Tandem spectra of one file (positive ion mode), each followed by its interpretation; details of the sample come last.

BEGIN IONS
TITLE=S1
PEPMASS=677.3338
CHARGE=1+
244.127 100 C10H18N3O4+
215.137 35 C10H19N2O3+
187.142 26 C9H19N2O2+
217.079 15 C8H13N2O5+
245.127 13 C14H17N2O2+
431.214 13 C18H31N4O8+
247.130 12
233.125 11
504.244 10
316.145 9
413.197 7
147.077 7
261.118 6 C9H17N4O5+
187.106 6 C8H15N2O3+
215.103 6
407.190 6
502.281 5
512.271 5
316.182 5
463.200 5 C18H31N4O10+
148.060 5
268.163 5 C13H22N3O3+
227.106 5
101.071 4 C4H9N2O+
677.332 4 C28H49N6O13+ (precursor)
298.173 4 C14H24N3O4+
530.283 4 C21H44N3O12+
216.138 4 C14H18NO+
432.218 4
288.155 4
505.245 4
298.136 3
END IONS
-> C28H49N6O13+; most likely C28H48N6O13 as [M+H]+. No structure assigned. Retention time: 183 s.

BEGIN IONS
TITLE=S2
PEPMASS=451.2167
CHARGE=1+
120.080 100 C8H10N+
201.121 100 C9H17N2O3+
183.110 53 C9H15N2O2+
223.101 33 C6H15N4O5+
121.084 21
202.126 20
102.052 16
115.085 16 C5H11N2O+
156.103 14
110.071 13 C5H8N3+
323.146 13
266.122 10 C10H20NO7+
84.045 10
408.242 9
208.109 9 C15H14N+
436.227 9
184.114 8
211.103 8 C5H15N4O5+
171.075 7 C7H11N2O3+
155.090 7 C6H11N4O+
248.112 6 C10H18NO6+
224.103 6
373.197 6
116.071 6
212.107 6 C14H14NO+
176.079 6 C9H10N3O+
155.117 6 C8H15N2O+
229.105 5
136.077 5
219.145 5
271.173 5 C12H23N4O3+
205.097 5 C11H13N2O2+
129.099 5
168.074 5 C7H10N3O2+
181.123 5
235.108 5 C17H15O+
END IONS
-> C21H31N4O7+; most likely C21H30N4O7 as [M+H]+. No structure assigned. Retention time: 188 s.
Ranked candidates for C21H30N4O7 [M+H]+: CC(C)C(NC(=O)C(N)CCC(=O)O)C(=O)NC(Cc1ccccc1)C(=O)NCC(=O)O (in silico) (0.20); other (0.80)

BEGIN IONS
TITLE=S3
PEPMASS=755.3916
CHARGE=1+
229.153 100
440.247 84
212.101 61 C9H14N3O3+
441.250 26
226.115 26
472.237 23
213.103 21
355.162 18
413.198 17
244.125 15
183.144 14
755.398 13
455.219 13
167.079 12 C8H11N2O2+
211.144 11 C16H19+
473.246 11
143.117 10 C7H15N2O+
507.259 10
482.222 10
624.300 9
129.105 9
327.166 9
184.099 9
316.149 8
360.191 8
230.154 8
326.171 7
752.852 7
264.139 7 C7H18N7O4+
521.218 7
309.144 7
527.258 7
454.226 7
356.158 7
201.097 6 C7H13N4O3+
213.160 6 C16H21+
END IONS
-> C33H55N8O12+; most likely C33H54N8O12 as [M+H]+. No structure assigned. Retention time: 212 s.

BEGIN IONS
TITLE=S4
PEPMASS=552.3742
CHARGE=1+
229.153 100
211.142 58 C11H19N2O2+
183.147 54 C10H19N2O+
230.156 14
136.075 10 C8H10NO+
324.227 10 C17H30N3O3+
306.214 9
120.082 6
86.095 6 C5H12N+
552.370 5 C28H50N5O6+ (precursor)
342.230 5 C12H32N5O6+
365.223 5
323.141 5
439.288 5
286.125 5
212.100 4 C9H14N3O3+
203.096 4
231.095 4 C9H15N2O5+
231.168 4
171.077 4
383.217 4
126.054 4
215.137 4
348.145 4
253.122 3
296.240 3
155.080 3
279.107 3
421.289 3
189.113 3
292.128 3
132.071 3
184.147 3
219.073 3
182.051 3
193.097 3
END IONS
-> C28H50N5O6+; most likely C28H49N5O6 as [M+H]+. No structure assigned. Retention time: 250 s.
Ranked candidates for C28H49N5O6 [M+H]+: CC(C)CC(N)C(=O)N1CCCC1C(=O)NC(CC(C)C)C(=O)N1CCCC1C(=O)NC(CC(C)C)C(=O)O (0.33); CCC(C)C(N)C(=O)N1CCCC1C(=O)NC(C(=O)N1CCCC1C(=O)NC(C(=O)O)C(C)CC)C(C)CC (in silico) (0.10); other (0.57)

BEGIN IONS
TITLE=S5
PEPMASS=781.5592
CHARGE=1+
373.271 100 C24H37O3+
391.281 76 C24H39O4+
355.259 66 C24H35O2+
309.253 42 C23H33+
374.274 36
337.246 29
356.261 20
391.178 20
310.252 20
425.203 20
403.199 18 C30H27O+
471.218 18
137.056 18
339.139 17 C17H23O7+
123.039 16
397.190 16 C31H25+
491.200 15
197.076 15
209.072 15
123.078 14
138.065 14
267.114 14 C21H15+
441.210 14
395.155 14
345.145 13 C23H21O3+
413.262 13 C26H37O4+
111.042 13 C6H7O2+
157.082 13
392.280 13
401.180 13
177.089 13 C11H13O2+
385.183 13 C19H29O8+
381.182 12 C27H25O2+
379.200 12 C28H27O+
393.182 12 C28H25O2+
265.140 11 C15H21O4+
END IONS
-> The ion is C48H77O8+. Retention time: 359 s.

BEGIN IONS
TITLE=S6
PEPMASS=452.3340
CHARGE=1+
357.275 100 C24H37O2+
358.281 33
215.178 32 C16H23+
221.153 29 C14H21O2+
175.145 22 C13H19+
161.130 22 C12H17+
195.136 21 C12H19O2+
261.183 20 C17H25O2+
133.100 20 C10H13+
163.145 19
247.167 17 C16H23O2+
147.114 16 C11H15+
95.085 15 C7H11+
207.135 14 C13H19O2+
107.085 14 C8H11+
249.182 14 C16H25O2+
149.131 14 C11H17+
339.267 13 C24H35O+
229.192 13 C17H25+
109.098 12
201.163 12 C15H21+
275.200 12 C18H27O2+
135.115 12 C10H15+
243.204 11
203.173 10
235.171 9
148.121 9
159.114 9 C12H15+
121.098 9
243.177 8
181.120 7 C11H17O2+
189.163 7 C14H21+
149.092 7
187.148 7 C14H19+
176.149 7
431.243 7
END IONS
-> C26H46NO5+; most likely C26H42O5 as [M+NH4]+. No structure assigned. Retention time: 375 s.
Ranked candidates for C26H42O5 [M+NH4]+: CC(=O)OC1CCC2(C)C(CCC3C2CC(O)C2(C)C(C(C)CCC(=O)O)CCC32)C1 (0.26); CC(=O)OC1CC2C(CCC3CC(O)CCC32C)C2CCC(C(C)CCC(=O)O)C12C (0.08); CC(=O)OC1CCC2(C)C(C1)CC(O)C1C2CCC2(C)C(C(C)CCC(=O)O)CCC12 (0.07); CC(=O)OC1CC2CC(O)CCC2(C)C2CCC3(C)C(C(C)CCC(=O)O)CCC3C12 (0.05); other (0.54)

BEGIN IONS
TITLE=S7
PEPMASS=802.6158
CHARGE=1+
357.277 100 C24H37O2+
415.280 76 C26H39O4+
358.279 30
410.329 16
375.289 14
608.425 8
433.296 8
413.264 5 C26H37O4+
608.915 4
359.284 4
184.073 4
339.269 4
373.274 4
340.268 3
END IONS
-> The ion is C48H84NO8+. Another ion of the same compound would help confirm this. Retention time: 377 s.

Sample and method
Sample origin: Mus musculus
Mass spectrometer: maXis
Preparation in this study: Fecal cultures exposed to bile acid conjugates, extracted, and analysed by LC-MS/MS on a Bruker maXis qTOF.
Run details: dose: 5 uM; material: fecal culture; treatment: Leu-conjugated bile acid; method: LC-MS maXis
Title: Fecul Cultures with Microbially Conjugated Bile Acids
Keywords: Bile acid
